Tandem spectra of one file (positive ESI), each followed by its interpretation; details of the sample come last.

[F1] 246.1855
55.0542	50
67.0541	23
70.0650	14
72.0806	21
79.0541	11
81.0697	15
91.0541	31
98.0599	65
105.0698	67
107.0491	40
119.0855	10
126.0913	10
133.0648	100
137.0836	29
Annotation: Composition C16H24NO+; not identified further. Likely class: Pyrrolidines. Estimated probability 0.99. Retention 11.4 min.
Peak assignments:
m/z 55.0542 C4H7+ (C12H17NO lost)
m/z 67.0541 C5H7+ (C11H17NO lost)
m/z 70.0650 C4H8N+ (C12H16O lost)
m/z 72.0806 C4H10N+ (C12H14O lost)
m/z 79.0541 C6H7+ (C10H17NO lost)
m/z 81.0697 C6H9+ (C10H15NO lost)
m/z 91.0541 C7H7+ (C9H17NO lost)
m/z 98.0599 C5H8NO+ (C11H16 lost)
m/z 105.0698 C8H9+ (C8H15NO lost)
m/z 107.0491 C7H7O+ (C9H17N lost)
m/z 119.0855 C9H11+ (C7H13NO lost)
m/z 126.0913 C7H12NO+ (C9H12 lost)
m/z 133.0648 C9H9O+ (C7H15N lost)
m/z 137.0836 C8H11NO+•

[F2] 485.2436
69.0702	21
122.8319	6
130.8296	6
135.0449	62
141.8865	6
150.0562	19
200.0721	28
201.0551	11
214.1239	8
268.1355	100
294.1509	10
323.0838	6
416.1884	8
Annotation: No annotation. Retention 11.6 min.

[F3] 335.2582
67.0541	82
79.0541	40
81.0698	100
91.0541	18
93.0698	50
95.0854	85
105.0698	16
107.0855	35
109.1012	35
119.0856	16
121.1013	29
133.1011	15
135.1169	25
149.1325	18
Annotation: Composition C21H35O3+; not identified further. Estimated probability 1.00. Retention 11.6 min.
Peak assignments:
m/z 67.0541 C5H7+
m/z 79.0541 C6H7+
m/z 81.0698 C6H9+
m/z 91.0541 C7H7+
m/z 93.0698 C7H9+
m/z 95.0854 C7H11+
m/z 105.0698 C8H9+
m/z 107.0855 C8H11+
m/z 109.1012 C8H13+
m/z 119.0856 C9H11+
m/z 121.1013 C9H13+
m/z 133.1011 C10H13+
m/z 135.1169 C10H15+
m/z 149.1325 C11H17+ (C10H18O3 lost)

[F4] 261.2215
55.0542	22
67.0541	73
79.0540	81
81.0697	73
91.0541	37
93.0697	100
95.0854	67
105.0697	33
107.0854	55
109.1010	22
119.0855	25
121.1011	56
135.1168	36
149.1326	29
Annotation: Composition C18H29O+; not identified further. Estimated probability 1.00. Retention 11.6 min.
Peak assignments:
m/z 55.0542 C4H7+
m/z 67.0541 C5H7+ (C13H22O lost)
m/z 79.0540 C6H7+ (C12H22O lost)
m/z 81.0697 C6H9+ (C12H20O lost)
m/z 91.0541 C7H7+ (C11H22O lost)
m/z 93.0697 C7H9+ (C11H20O lost)
m/z 95.0854 C7H11+ (C11H18O lost)
m/z 105.0697 C8H9+ (C10H20O lost)
m/z 107.0854 C8H11+ (C10H18O lost)
m/z 109.1010 C8H13+ (C10H16O lost)
m/z 119.0855 C9H11+ (C9H18O lost)
m/z 121.1011 C9H13+ (C9H16O lost)
m/z 135.1168 C10H15+ (C8H14O lost)
m/z 149.1326 C11H17+ (C7H12O lost)

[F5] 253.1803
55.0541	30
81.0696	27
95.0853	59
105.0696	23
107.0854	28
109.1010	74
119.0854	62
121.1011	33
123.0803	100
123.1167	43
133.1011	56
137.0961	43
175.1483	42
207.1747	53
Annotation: Likely formula C15H24O3 ([M+H]+, ion C15H25O3+). Estimated probability 0.83. Retention 11.7 min.
Peak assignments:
m/z 55.0541 C4H7+ (C11H18O3 lost)
m/z 81.0696 C6H9+ (C9H16O3 lost)
m/z 95.0853 C7H11+ (C8H14O3 lost)
m/z 105.0696 C8H9+ (C7H16O3 lost)
m/z 107.0854 C8H11+ (C7H14O3 lost)
m/z 109.1010 C8H13+ (C7H12O3 lost)
m/z 119.0854 C9H11+ (C6H14O3 lost)
m/z 121.1011 C9H13+ (C6H12O3 lost)
m/z 123.0803 C8H11O+ (C7H14O2 lost)
m/z 123.1167 C9H15+ (C6H10O3 lost)
m/z 133.1011 C10H13+ (C5H12O3 lost)
m/z 137.0961 C9H13O+ (C6H12O2 lost)
m/z 175.1483 C13H19+ (C2H6O3 lost)
m/z 207.1747 C14H23O+ (CH2O2 lost)

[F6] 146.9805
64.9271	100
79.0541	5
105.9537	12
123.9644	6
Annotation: Not annotated. Retention 11.8 min.

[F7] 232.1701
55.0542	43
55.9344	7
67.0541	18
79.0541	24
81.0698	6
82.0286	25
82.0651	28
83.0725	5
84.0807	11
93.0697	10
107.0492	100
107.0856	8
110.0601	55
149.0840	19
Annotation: Likely formula C15H21NO ([M+H]+, ion C15H22NO+). Estimated probability 0.71. Retention 11.9 min.
Possible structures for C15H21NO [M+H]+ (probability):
2,4,6-Decatrienoic acid dehydropiperidide, CCCC=CC=CC=CC(=O)N1C=CCCC1: 0.35
CCC(C(=O)N1C=CCCC1)C1=CC=CCC1: 0.05
not listed: 0.60
Peak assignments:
m/z 55.0542 C4H7+ (C11H15NO lost)
m/z 67.0541 C5H7+ (C10H15NO lost)
m/z 79.0541 C6H7+ (C9H15NO lost)
m/z 81.0698 C6H9+ (C9H13NO lost)
m/z 82.0286 C4H4NO+ (C11H18 lost)
m/z 82.0651 C5H8N+ (C10H14O lost)
m/z 84.0807 C5H10N+ (C10H12O lost)
m/z 93.0697 C7H9+ (C8H13NO lost)
m/z 107.0492 C7H7O+ (C8H15N lost)
m/z 107.0856 C8H11+ (C7H11NO lost)
m/z 110.0601 C6H8NO+ (C9H14 lost)
m/z 149.0840 C9H11NO+•

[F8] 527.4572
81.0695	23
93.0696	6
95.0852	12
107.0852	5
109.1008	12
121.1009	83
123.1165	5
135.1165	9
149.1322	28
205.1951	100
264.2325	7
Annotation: Ion formula probably C34H59N2O2+. Estimated probability 0.76. Retention 12.1 min.
Possible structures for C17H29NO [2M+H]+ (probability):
CC(=O)NC1(C)CCC(C(C)=CC=CC(C)C)CC1: 0.06
CC(=O)NC12CCCC(C)(CCC3C1CC3(C)C)C2: 0.04
not listed: 0.90
Peak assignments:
m/z 81.0695 C6H9+
m/z 93.0696 C7H9+
m/z 95.0852 C7H11+
m/z 107.0852 C8H11+
m/z 109.1008 C8H13+
m/z 121.1009 C9H13+
m/z 123.1165 C9H15+
m/z 135.1165 C10H15+
m/z 149.1322 C11H17+
m/z 205.1951 C15H25+
m/z 264.2325 C17H30NO+

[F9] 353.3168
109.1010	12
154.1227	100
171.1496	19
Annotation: Composition C21H41N2O2+; not identified further. Estimated probability 1.00. Retention 12.2 min.
Peak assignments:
m/z 109.1010 C8H13+
m/z 154.1227 C9H16NO+ (C12H25NO lost)
m/z 171.1496 C9H19N2O+ (C12H22O lost)

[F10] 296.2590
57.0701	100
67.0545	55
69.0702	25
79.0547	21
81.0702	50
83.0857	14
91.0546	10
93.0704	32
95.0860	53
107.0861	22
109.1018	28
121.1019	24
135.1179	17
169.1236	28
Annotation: Composition C18H34NO2+; not identified further. Estimated probability 0.99. Retention 12.2 min.
Peak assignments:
m/z 57.0701 C4H9+
m/z 67.0545 C5H7+
m/z 69.0702 C5H9+
m/z 79.0547 C6H7+
m/z 81.0702 C6H9+
m/z 83.0857 C6H11+
m/z 91.0546 C7H7+
m/z 93.0704 C7H9+
m/z 95.0860 C7H11+
m/z 107.0861 C8H11+ (C10H23NO2 lost)
m/z 109.1018 C8H13+ (C10H21NO2 lost)
m/z 121.1019 C9H13+ (C9H21NO2 lost)

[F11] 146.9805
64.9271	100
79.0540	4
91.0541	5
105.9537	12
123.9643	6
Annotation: No confident match or formula. Retention 12.2 min.

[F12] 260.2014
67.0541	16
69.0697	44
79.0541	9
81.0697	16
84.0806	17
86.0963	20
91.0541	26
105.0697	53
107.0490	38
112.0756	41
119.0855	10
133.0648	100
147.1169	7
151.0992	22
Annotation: Composition C17H26NO+; not identified further. Estimated probability 0.99. Retention 12.3 min.
Peak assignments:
m/z 67.0541 C5H7+ (C12H19NO lost)
m/z 69.0697 C5H9+ (C12H17NO lost)
m/z 79.0541 C6H7+ (C11H19NO lost)
m/z 81.0697 C6H9+ (C11H17NO lost)
m/z 84.0806 C5H10N+ (C12H16O lost)
m/z 86.0963 C5H12N+ (C12H14O lost)
m/z 91.0541 C7H7+ (C10H19NO lost)
m/z 105.0697 C8H9+ (C9H17NO lost)
m/z 107.0490 C7H7O+ (C10H19N lost)
m/z 112.0756 C6H10NO+ (C11H16 lost)
m/z 119.0855 C9H11+ (C8H15NO lost)
m/z 133.0648 C9H9O+ (C8H17N lost)
m/z 147.1169 C11H15+ (C6H11NO lost)
m/z 151.0992 C9H13NO+•

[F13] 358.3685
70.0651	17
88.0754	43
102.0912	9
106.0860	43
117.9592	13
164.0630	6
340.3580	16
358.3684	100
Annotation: Composition C22H48NO2+; not identified further. Estimated probability 1.00. Retention 12.5 min.
Peak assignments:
m/z 340.3580 C22H46NO+ (H2O lost)
m/z 358.3684 C22H48NO2+ (precursor)

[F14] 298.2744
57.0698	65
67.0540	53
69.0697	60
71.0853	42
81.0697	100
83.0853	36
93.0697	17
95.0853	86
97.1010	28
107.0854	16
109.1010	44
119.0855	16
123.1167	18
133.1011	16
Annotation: Composition C18H36NO2+; not identified further. Estimated probability 1.00. Retention 12.6 min.
Peak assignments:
m/z 57.0698 C4H9+
m/z 67.0540 C5H7+
m/z 69.0697 C5H9+
m/z 71.0853 C5H11+
m/z 81.0697 C6H9+
m/z 83.0853 C6H11+
m/z 93.0697 C7H9+
m/z 95.0853 C7H11+
m/z 97.1010 C7H13+
m/z 107.0854 C8H11+ (C10H25NO2 lost)
m/z 109.1010 C8H13+ (C10H23NO2 lost)
m/z 119.0855 C9H11+ (C9H25NO2 lost)
m/z 123.1167 C9H15+ (C9H21NO2 lost)
m/z 133.1011 C10H13+ (C8H23NO2 lost)

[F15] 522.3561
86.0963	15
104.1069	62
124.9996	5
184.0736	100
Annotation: lysophosphatidylcholine; LPC 18:1; C26H52NO7P; [M+H]+. Retention 12.7 min.
Peak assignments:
m/z 86.0963 C5H12N+
m/z 104.1069 C5H14NO+
m/z 124.9996 C2H6O4P+
m/z 184.0736 C5H15NO4P+

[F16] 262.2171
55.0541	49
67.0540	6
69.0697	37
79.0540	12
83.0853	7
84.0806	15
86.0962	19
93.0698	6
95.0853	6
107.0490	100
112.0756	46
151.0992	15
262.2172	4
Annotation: Composition C17H28NO+; not identified further. Estimated probability 0.98. Retention 12.9 min.
Peak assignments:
m/z 55.0541 C4H7+
m/z 67.0540 C5H7+ (C12H21NO lost)
m/z 69.0697 C5H9+ (C12H19NO lost)
m/z 79.0540 C6H7+ (C11H21NO lost)
m/z 83.0853 C6H11+ (C11H17NO lost)
m/z 84.0806 C5H10N+ (C12H18O lost)
m/z 86.0962 C5H12N+ (C12H16O lost)
m/z 93.0698 C7H9+ (C10H19NO lost)
m/z 95.0853 C7H11+ (C10H17NO lost)
m/z 107.0490 C7H7O+ (C10H21N lost)
m/z 112.0756 C6H10NO+ (C11H18 lost)
m/z 151.0992 C9H13NO+•
m/z 262.2172 C17H28NO+ (precursor)

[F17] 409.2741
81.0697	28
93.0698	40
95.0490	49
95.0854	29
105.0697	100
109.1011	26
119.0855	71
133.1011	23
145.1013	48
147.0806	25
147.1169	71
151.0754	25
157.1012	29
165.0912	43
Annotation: Composition C27H37O3+; not identified further. Estimated probability 0.99. Retention 13.0 min.
Peak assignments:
m/z 81.0697 C6H9+
m/z 93.0698 C7H9+
m/z 95.0490 C6H7O+
m/z 95.0854 C7H11+
m/z 105.0697 C8H9+
m/z 109.1011 C8H13+
m/z 119.0855 C9H11+
m/z 133.1011 C10H13+
m/z 145.1013 C11H13+
m/z 147.0806 C10H11O+
m/z 147.1169 C11H15+
m/z 151.0754 C9H11O2+
m/z 157.1012 C12H13+
m/z 165.0912 C10H13O2+

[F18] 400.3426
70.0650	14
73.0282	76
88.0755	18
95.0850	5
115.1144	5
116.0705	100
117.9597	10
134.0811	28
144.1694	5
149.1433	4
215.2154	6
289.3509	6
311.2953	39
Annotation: Composition C23H46NO4+; not identified further. Estimated probability 1.00. Retention 13.0 min.
Peak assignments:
m/z 70.0650 C4H8N+
m/z 73.0282 C3H5O2+
m/z 88.0755 C4H10NO+
m/z 95.0850 C7H11+
m/z 116.0705 C5H10NO2+
m/z 134.0811 C5H12NO3+
m/z 311.2953 C20H39O2+ (C3H7NO2 lost)

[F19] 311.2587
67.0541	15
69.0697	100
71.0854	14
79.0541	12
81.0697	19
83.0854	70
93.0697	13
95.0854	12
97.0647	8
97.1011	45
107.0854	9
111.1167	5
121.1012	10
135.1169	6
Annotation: Composition C19H35O3+; not identified further. Estimated probability 1.00. Retention 13.1 min.
Peak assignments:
m/z 67.0541 C5H7+
m/z 69.0697 C5H9+
m/z 71.0854 C5H11+
m/z 79.0541 C6H7+
m/z 81.0697 C6H9+
m/z 83.0854 C6H11+
m/z 93.0697 C7H9+
m/z 95.0854 C7H11+
m/z 97.0647 C6H9O+
m/z 97.1011 C7H13+
m/z 107.0854 C8H11+
m/z 111.1167 C8H15+
m/z 121.1012 C9H13+ (C10H22O3 lost)
m/z 135.1169 C10H15+ (C9H20O3 lost)

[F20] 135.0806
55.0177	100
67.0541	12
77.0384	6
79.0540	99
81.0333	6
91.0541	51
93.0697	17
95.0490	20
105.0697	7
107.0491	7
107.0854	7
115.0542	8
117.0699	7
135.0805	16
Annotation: Composition C9H11O+; not identified further. Estimated probability 0.99. Retention 13.2 min.
Peak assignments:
m/z 55.0177 C3H3O+ (C6H8 lost)
m/z 67.0541 C5H7+ (C4H4O lost)
m/z 77.0384 C6H5+ (C3H6O lost)
m/z 79.0540 C6H7+ (C3H4O lost)
m/z 81.0333 C5H5O+ (C4H6 lost)
m/z 91.0541 C7H7+ (C2H4O lost)
m/z 93.0697 C7H9+ (C2H2O lost)
m/z 95.0490 C6H7O+ (C3H4 lost)
m/z 105.0697 C8H9+ (CH2O lost)
m/z 107.0491 C7H7O+ (C2H4 lost)
m/z 107.0854 C8H11+ (CO lost)
m/z 117.0699 C9H9+ (H2O lost)
m/z 135.0805 C9H11O+ (precursor)

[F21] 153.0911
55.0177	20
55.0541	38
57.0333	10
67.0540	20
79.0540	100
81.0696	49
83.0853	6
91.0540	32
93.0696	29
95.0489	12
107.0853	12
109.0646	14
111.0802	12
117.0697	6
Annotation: Likely formula C9H12O2 ([M+H]+, ion C9H13O2+). Estimated probability 0.76. Retention 13.2 min.
Peak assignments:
m/z 55.0177 C3H3O+ (C6H10O lost)
m/z 55.0541 C4H7+ (C5H6O2 lost)
m/z 57.0333 C3H5O+ (C6H8O lost)
m/z 67.0540 C5H7+ (C4H6O2 lost)
m/z 79.0540 C6H7+ (C3H6O2 lost)
m/z 81.0696 C6H9+ (C3H4O2 lost)
m/z 83.0853 C6H11+ (C3H2O2 lost)
m/z 91.0540 C7H7+ (C2H6O2 lost)
m/z 93.0696 C7H9+ (C2H4O2 lost)
m/z 95.0489 C6H7O+ (C3H6O lost)
m/z 107.0853 C8H11+ (CH2O2 lost)
m/z 109.0646 C7H9O+ (C2H4O lost)
m/z 111.0802 C7H11O+ (C2H2O lost)
m/z 117.0697 C9H9+ (2 H2O lost)

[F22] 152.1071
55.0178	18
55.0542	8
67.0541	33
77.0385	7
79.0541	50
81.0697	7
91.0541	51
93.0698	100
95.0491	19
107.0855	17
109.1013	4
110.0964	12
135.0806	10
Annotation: Composition C9H14NO+; not identified further. Estimated probability 1.00. Retention 13.3 min.
Possible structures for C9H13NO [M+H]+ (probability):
4-cyclohex-3-en-1-ylazetidin-2-one, O=C1CC(C2CC=CCC2)N1: 0.14
not listed: 0.86
Peak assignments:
m/z 55.0178 C3H3O+ (C6H11N lost)
m/z 55.0542 C4H7+ (C5H7NO lost)
m/z 67.0541 C5H7+ (C4H7NO lost)
m/z 77.0385 C6H5+ (C3H9NO lost)
m/z 79.0541 C6H7+ (C3H7NO lost)
m/z 81.0697 C6H9+ (C3H5NO lost)
m/z 91.0541 C7H7+ (C2H7NO lost)
m/z 93.0698 C7H9+ (C2H5NO lost)
m/z 95.0491 C6H7O+ (C3H7N lost)
m/z 107.0855 C8H11+ (CH3NO lost)
m/z 109.1013 C8H13+ (HNCO lost)
m/z 110.0964 C7H12N+ (C2H2O lost)
m/z 135.0806 C9H11O+ (NH3 lost)

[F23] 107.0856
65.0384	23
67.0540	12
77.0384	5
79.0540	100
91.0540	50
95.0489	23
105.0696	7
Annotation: Composition C8H11+; not identified further. Estimated probability 1.00. Retention 13.3 min.
Peak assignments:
m/z 65.0384 C5H5+ (C3H6 lost)
m/z 67.0540 C5H7+ (C3H4 lost)
m/z 77.0384 C6H5+ (C2H6 lost)
m/z 79.0540 C6H7+ (C2H4 lost)
m/z 91.0540 C7H7+ (CH4 lost)

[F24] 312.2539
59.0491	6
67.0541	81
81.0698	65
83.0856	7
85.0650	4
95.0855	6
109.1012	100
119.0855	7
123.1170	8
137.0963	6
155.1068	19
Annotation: Composition C18H34NO3+; not identified further. Estimated probability 0.95. Retention 13.3 min.
Peak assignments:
m/z 59.0491 C3H7O+
m/z 67.0541 C5H7+
m/z 81.0698 C6H9+
m/z 83.0856 C6H11+
m/z 85.0650 C5H9O+
m/z 95.0855 C7H11+
m/z 109.1012 C8H13+
m/z 119.0855 C9H11+ (C9H23NO3 lost)
m/z 123.1170 C9H15+ (C9H19NO3 lost)
m/z 137.0963 C9H13O+ (C9H21NO2 lost)
m/z 155.1068 C9H15O2+ (C9H19NO lost)

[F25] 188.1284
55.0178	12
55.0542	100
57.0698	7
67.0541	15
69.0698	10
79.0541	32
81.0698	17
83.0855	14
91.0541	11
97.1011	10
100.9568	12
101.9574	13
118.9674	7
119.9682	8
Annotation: Composition C9H18NO3+; not identified further. Estimated probability 1.00. Retention 13.3 min.
Peak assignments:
m/z 55.0178 C3H3O+ (C6H15NO2 lost)
m/z 55.0542 C4H7+ (C5H11NO3 lost)
m/z 57.0698 C4H9+ (C5H9NO3 lost)
m/z 67.0541 C5H7+ (C4H11NO3 lost)
m/z 69.0698 C5H9+ (C4H9NO3 lost)
m/z 79.0541 C6H7+ (C3H11NO3 lost)
m/z 81.0698 C6H9+ (C3H9NO3 lost)
m/z 83.0855 C6H11+ (C3H7NO3 lost)
m/z 91.0541 C7H7+ (C2H11NO3 lost)
m/z 97.1011 C7H13+ (C2H5NO3 lost)

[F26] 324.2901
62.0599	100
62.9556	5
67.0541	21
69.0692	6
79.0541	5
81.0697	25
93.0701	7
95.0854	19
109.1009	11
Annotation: [M+H]+ of NAE 18:2, C20H37NO2. Estimated probability 0.98. Retention 13.4 min.
Peak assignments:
m/z 62.0599 C2H8NO+
m/z 67.0541 C5H7+
m/z 69.0692 C5H9+
m/z 79.0541 C6H7+
m/z 81.0697 C6H9+
m/z 93.0701 C7H9+
m/z 95.0854 C7H11+
m/z 109.1009 C8H13+

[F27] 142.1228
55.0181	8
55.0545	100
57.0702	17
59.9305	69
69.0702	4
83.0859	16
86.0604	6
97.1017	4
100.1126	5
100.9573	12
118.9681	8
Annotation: Composition C8H16NO+; not identified further. Estimated probability 0.99. Retention 13.5 min.
Peak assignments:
m/z 55.0181 C3H3O+ (C5H13N lost)
m/z 55.0545 C4H7+ (C4H9NO lost)
m/z 57.0702 C4H9+ (C4H7NO lost)
m/z 69.0702 C5H9+ (C3H7NO lost)
m/z 83.0859 C6H11+ (C2H5NO lost)
m/z 86.0604 C4H8NO+ (C4H8 lost)
m/z 97.1017 C7H13+ (CH3NO lost)
m/z 100.1126 C6H14N+ (C2H2O lost)

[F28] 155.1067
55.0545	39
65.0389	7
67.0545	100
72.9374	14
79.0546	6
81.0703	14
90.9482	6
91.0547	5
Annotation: Composition C9H15O2+; not identified further. Estimated probability 1.00. Retention 13.5 min.
Peak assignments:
m/z 55.0545 C4H7+ (C5H8O2 lost)
m/z 65.0389 C5H5+ (C4H10O2 lost)
m/z 67.0545 C5H7+ (C4H8O2 lost)
m/z 79.0546 C6H7+ (C3H8O2 lost)
m/z 81.0703 C6H9+ (C3H6O2 lost)
m/z 91.0547 C7H7+ (C2H8O2 lost)

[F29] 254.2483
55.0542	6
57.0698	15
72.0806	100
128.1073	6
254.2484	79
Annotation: Composition C16H32NO+; not identified further. Estimated probability 1.00. Retention 13.6 min.
Peak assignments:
m/z 55.0542 C4H7+ (C12H25NO lost)
m/z 57.0698 C4H9+ (C12H23NO lost)
m/z 72.0806 C4H10N+ (C12H22O lost)
m/z 128.1073 C7H14NO+ (C9H18 lost)
m/z 254.2484 C16H32NO+ (precursor)

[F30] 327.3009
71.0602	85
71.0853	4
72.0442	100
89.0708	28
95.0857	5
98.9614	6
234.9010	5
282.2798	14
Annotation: Likely formula C19H38N2O2 ([M+H]+, ion C19H39N2O2+). Estimated probability 0.93. Retention 13.8 min.
Possible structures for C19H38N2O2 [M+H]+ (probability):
CCCCCCCCCCCCCCCC(=O)NCCNC=O (in silico): 0.07
N-(3-amino-3-oxopropyl)hexadecanamide, CCCCCCCCCCCCCCCC(=O)NCCC(N)=O: 0.04
not listed: 0.89
Peak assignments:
m/z 71.0602 C3H7N2+
m/z 71.0853 C5H11+
m/z 72.0442 C3H6NO+
m/z 89.0708 C3H9N2O+
m/z 95.0857 C7H11+
m/z 282.2798 C18H36NO+ (CH3NO lost)

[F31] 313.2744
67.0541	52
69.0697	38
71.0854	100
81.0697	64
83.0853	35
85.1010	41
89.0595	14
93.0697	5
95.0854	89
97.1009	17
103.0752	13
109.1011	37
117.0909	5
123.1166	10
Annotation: Composition C19H37O3+; not identified further. Estimated probability 1.00. Retention 13.9 min.
Peak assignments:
m/z 67.0541 C5H7+
m/z 69.0697 C5H9+
m/z 71.0854 C5H11+
m/z 81.0697 C6H9+
m/z 83.0853 C6H11+
m/z 85.1010 C6H13+
m/z 93.0697 C7H9+
m/z 95.0854 C7H11+
m/z 97.1009 C7H13+
m/z 103.0752 C5H11O2+
m/z 109.1011 C8H13+
m/z 117.0909 C6H13O2+ (C13H24O lost)
m/z 123.1166 C9H15+ (C10H22O3 lost)

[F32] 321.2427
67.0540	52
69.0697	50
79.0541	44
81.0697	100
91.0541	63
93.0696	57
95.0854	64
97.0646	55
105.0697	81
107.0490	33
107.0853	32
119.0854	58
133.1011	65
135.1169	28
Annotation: Likely formula C20H32O3 ([M+H]+, ion C20H33O3+). Estimated probability 0.76. Retention 13.9 min.
Peak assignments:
m/z 67.0540 C5H7+
m/z 69.0697 C5H9+
m/z 79.0541 C6H7+
m/z 81.0697 C6H9+
m/z 91.0541 C7H7+
m/z 93.0696 C7H9+
m/z 95.0854 C7H11+
m/z 97.0646 C6H9O+
m/z 105.0697 C8H9+
m/z 107.0490 C7H7O+
m/z 107.0853 C8H11+
m/z 119.0854 C9H11+
m/z 133.1011 C10H13+ (C10H20O3 lost)
m/z 135.1169 C10H15+ (C10H18O3 lost)

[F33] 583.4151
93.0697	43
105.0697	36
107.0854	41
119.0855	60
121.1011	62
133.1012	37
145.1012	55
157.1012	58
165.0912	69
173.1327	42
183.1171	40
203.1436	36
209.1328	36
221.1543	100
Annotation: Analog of Antheraxanthin (CC(C=CC=C(C)C=CC1=C(C)CC(O)CC1(C)C)=CC=CC=C(C)C=CC=C(C)C=CC12OC1(C)CC(O)CC2(C)C); mass difference -2.0157, -H2. (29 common, 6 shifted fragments) That gives C40H54O3 ([M+H]+). Suggests two fewer hydrogens (one more ring or double bond). The formula is firmer than the structure. Retention 14.0 min.
Peak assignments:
m/z 93.0697 C7H9+
m/z 105.0697 C8H9+
m/z 107.0854 C8H11+
m/z 119.0855 C9H11+
m/z 121.1011 C9H13+
m/z 133.1012 C10H13+
m/z 145.1012 C11H13+
m/z 157.1012 C12H13+
m/z 165.0912 C10H13O2+
m/z 173.1327 C13H17+
m/z 183.1171 C14H15+
m/z 203.1436 C14H19O+
m/z 209.1328 C16H17+
m/z 221.1543 C14H21O2+

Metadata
Sample origin: Piper
Acquired on: Orbitrap ID-X
Preparation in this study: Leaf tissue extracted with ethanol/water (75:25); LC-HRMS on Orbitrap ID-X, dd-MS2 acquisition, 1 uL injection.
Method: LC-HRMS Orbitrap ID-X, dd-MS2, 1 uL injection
Extract: ethanol/water 75:25
Material: leaf
Title: Piper Plants LC-HRMS Screening
Keywords: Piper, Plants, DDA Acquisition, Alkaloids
